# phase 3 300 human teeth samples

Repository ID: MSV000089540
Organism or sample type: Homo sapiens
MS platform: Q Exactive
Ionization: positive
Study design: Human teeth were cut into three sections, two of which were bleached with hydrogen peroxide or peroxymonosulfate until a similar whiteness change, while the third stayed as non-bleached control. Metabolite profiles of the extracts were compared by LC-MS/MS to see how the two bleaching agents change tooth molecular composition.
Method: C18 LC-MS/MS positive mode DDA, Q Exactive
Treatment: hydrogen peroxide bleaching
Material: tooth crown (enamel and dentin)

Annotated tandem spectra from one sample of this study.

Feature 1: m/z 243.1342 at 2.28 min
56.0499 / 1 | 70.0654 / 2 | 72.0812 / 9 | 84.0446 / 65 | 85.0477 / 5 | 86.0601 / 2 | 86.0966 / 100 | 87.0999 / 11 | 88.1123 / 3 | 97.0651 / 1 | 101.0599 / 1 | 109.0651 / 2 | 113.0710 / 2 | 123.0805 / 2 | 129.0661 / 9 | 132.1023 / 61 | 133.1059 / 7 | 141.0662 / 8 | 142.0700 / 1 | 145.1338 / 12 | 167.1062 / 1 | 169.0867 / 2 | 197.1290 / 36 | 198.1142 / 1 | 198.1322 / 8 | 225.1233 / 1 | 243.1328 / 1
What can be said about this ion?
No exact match. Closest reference: Pyroglutamylvaline, CC(C)C(NC(=O)C1CCC(=O)N1)C(=O)O ([M+H]+ 229.1183), shifted by +14.0157 (+CH2). Formula C11H18N2O4, [M+H]+. Reads as one more CH2 (methylated form or homolog). The scaffold is a hypothesis.
Fragment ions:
- 56.0499: C3H6N+ (C8H13NO4 lost)
- 70.0654: C4H8N+ (C7H11NO4 lost)
- 72.0812: C4H10N+ (C7H9NO4 lost)
- 84.0446: C4H6NO+ (C7H13NO3 lost)
- 86.0966: C5H12N+ (C6H7NO4 lost)
- 129.0661: C5H9N2O2+ (C6H10O2 lost)
- 132.1023: C6H14NO2+ (C5H5NO2 lost)
- 197.1290: C10H17N2O2+ (CH2O2 lost)
- 225.1233: C11H17N2O3+ (H2O lost)
- 243.1328: C11H19N2O4+ precursor

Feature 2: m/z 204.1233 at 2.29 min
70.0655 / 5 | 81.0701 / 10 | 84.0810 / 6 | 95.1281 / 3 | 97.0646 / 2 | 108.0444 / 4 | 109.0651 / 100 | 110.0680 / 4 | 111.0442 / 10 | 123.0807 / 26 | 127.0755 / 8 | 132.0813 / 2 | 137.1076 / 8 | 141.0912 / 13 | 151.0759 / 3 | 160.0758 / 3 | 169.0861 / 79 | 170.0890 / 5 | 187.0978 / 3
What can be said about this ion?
Composition C9H18NO4+; not identified further. Class: Lactones.
Fragment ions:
- 81.0701: C6H9+ (C3H9NO4 lost)
- 109.0651: C7H9O+ (C2H9NO3 lost)
- 111.0442: C6H7O2+ (C3H11NO2 lost)
- 123.0807: C8H11O+ (CH7NO3 lost)
- 127.0755: C7H11O2+ (C2H7NO2 lost)
- 141.0912: C8H13O2+ (CH5NO2 lost)
- 169.0861: C9H13O3+ (H2O + NH3 lost)

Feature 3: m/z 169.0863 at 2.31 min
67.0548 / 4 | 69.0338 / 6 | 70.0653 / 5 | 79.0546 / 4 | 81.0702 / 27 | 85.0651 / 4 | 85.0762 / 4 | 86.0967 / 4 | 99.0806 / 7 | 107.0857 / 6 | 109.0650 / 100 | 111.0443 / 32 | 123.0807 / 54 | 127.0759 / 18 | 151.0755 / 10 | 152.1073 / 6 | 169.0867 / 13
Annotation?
Level 3: related to the [M+H-H2O]+ ion of 3-hydroxy-4,6-nonadienoic acid, CCC=CC=CC(O)CC(=O)O, with +O (+15.9949 Da). Ion formula C9H13O3+. The scaffold is a hypothesis. Co-elutes with 2, which gives this ion as a fragment: possibly formed in the source.
Fragment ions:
- 67.0548: C5H7+ (C4H6O3 lost)
- 69.0338: C4H5O+ (C5H8O2 lost)
- 79.0546: C6H7+ (C3H6O3 lost)
- 81.0702: C6H9+ (C3H4O3 lost)
- 107.0857: C8H11+ (CH2O3 lost)
- 109.0650: C7H9O+ (C2H4O2 lost)
- 111.0443: C6H7O2+ (C3H6O lost)
- 123.0807: C8H11O+ (CH2O2 lost)
- 127.0759: C7H11O2+ (C2H2O lost)
- 151.0755: C9H11O2+ (H2O lost)
- 169.0867: C9H13O3+ precursor

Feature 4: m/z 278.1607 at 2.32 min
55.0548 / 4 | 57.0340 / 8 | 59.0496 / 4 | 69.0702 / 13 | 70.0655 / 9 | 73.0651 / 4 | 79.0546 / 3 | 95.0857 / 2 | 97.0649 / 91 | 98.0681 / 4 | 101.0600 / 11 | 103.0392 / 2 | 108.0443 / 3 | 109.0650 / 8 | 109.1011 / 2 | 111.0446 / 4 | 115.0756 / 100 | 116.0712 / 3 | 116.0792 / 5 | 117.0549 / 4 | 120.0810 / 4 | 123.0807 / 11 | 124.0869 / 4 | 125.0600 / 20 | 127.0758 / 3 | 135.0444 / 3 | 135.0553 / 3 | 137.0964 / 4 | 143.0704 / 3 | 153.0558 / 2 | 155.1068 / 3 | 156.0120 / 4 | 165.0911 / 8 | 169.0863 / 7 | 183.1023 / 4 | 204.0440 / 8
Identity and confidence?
C12H24NO6+; most likely C12H20O6 as [M+NH4]+. No structure assigned.
Fragment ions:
- 55.0548: C4H7+
- 57.0340: C3H5O+
- 69.0702: C5H9+
- 97.0649: C6H9O+ (C6H15NO5 lost)
- 101.0600: C5H9O2+ (C7H15NO4 lost)
- 109.0650: C7H9O+ (C5H15NO5 lost)
- 111.0446: C6H7O2+ (C6H17NO4 lost)
- 115.0756: C6H11O2+ (C6H13NO4 lost)
- 123.0807: C8H11O+ (C4H13NO5 lost)
- 125.0600: C7H9O2+ (C5H15NO4 lost)
- 137.0964: C9H13O+ (C3H11NO5 lost)
- 165.0911: C10H13O2+ (C2H11NO4 lost)
- 169.0863: C9H13O3+ (C3H11NO3 lost)

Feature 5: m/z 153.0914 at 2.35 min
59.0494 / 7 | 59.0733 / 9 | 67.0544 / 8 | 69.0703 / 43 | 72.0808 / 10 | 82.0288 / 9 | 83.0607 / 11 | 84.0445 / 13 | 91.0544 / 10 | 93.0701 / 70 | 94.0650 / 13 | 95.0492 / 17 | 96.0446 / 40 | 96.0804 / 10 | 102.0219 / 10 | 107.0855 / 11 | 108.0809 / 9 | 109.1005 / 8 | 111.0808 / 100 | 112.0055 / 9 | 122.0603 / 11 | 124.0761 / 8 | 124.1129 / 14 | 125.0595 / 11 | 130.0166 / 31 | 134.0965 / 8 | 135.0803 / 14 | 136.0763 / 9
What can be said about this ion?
Composition C9H13O2+; not identified further.
Fragment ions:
- 59.0494: C3H7O+ (C6H6O lost)
- 67.0544: C5H7+ (C4H6O2 lost)
- 69.0703: C5H9+ (C4H4O2 lost)
- 91.0544: C7H7+ (C2H6O2 lost)
- 93.0701: C7H9+ (C2H4O2 lost)
- 95.0492: C6H7O+ (C3H6O lost)
- 107.0855: C8H11+ (CH2O2 lost)
- 109.1005: C8H13+ (CO2 lost)
- 111.0808: C7H11O+ (C2H2O lost)
- 125.0595: C7H9O2+ (C2H4 lost)
- 135.0803: C9H11O+ (H2O lost)

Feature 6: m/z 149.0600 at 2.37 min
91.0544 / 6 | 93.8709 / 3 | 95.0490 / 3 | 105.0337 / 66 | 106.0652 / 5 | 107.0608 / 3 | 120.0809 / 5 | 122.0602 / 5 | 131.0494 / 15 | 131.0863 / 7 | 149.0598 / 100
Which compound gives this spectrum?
C9H9O2+; most likely C9H8O2 as [M+H]+. No structure assigned.
Structure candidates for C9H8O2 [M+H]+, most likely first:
- Vinyl benzoate, C=COC(=O)c1ccccc1 0.11
- Cinnamic acid, O=C(O)C=Cc1ccccc1 0.08
- other 0.81
Fragment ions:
- 91.0544: C7H7+ (C2H2O2 lost)
- 95.0490: C6H7O+ (C3H2O lost)
- 105.0337: C7H5O+ (C2H4O lost)
- 131.0494: C9H7O+ (H2O lost)
- 149.0598: C9H9O2+ precursor

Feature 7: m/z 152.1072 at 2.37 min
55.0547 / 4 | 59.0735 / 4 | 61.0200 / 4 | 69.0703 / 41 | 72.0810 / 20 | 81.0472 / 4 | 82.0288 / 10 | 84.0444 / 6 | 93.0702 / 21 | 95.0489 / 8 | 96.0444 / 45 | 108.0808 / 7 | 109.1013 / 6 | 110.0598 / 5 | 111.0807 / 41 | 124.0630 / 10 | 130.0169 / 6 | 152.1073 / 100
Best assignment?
Composition C9H14NO+; not identified further.
Fragment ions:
- 55.0547: C4H7+ (C5H7NO lost)
- 69.0703: C5H9+ (C4H5NO lost)
- 72.0810: C4H10N+ (C5H4O lost)
- 82.0288: C4H4NO+ (C5H10 lost)
- 84.0444: C4H6NO+ (C5H8 lost)
- 93.0702: C7H9+ (C2H5NO lost)
- 95.0489: C6H7O+ (C3H7N lost)
- 96.0444: C5H6NO+ (C4H8 lost)
- 108.0808: C7H10N+ (C2H4O lost)
- 109.1013: C8H13+ (HNCO lost)
- 110.0598: C6H8NO+ (C3H6 lost)
- 111.0807: C7H11O+ (C2H3N lost)
- 152.1073: C9H14NO+ precursor

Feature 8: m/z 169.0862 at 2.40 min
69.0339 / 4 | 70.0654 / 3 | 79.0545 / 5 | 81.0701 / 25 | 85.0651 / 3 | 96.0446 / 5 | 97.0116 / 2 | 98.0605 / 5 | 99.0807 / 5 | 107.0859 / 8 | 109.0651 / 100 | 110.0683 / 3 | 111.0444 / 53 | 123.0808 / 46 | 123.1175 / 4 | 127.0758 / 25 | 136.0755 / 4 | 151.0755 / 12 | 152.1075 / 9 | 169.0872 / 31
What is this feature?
Composition C9H13O3+; not identified further.
Fragment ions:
- 79.0545: C6H7+ (C3H6O3 lost)
- 81.0701: C6H9+ (C3H4O3 lost)
- 99.0807: C6H11O+ (C3H2O2 lost)
- 107.0859: C8H11+ (CH2O3 lost)
- 109.0651: C7H9O+ (C2H4O2 lost)
- 111.0444: C6H7O2+ (C3H6O lost)
- 123.0808: C8H11O+ (CH2O2 lost)
- 127.0758: C7H11O2+ (C2H2O lost)
- 151.0755: C9H11O2+ (H2O lost)
- 169.0872: C9H13O3+ precursor
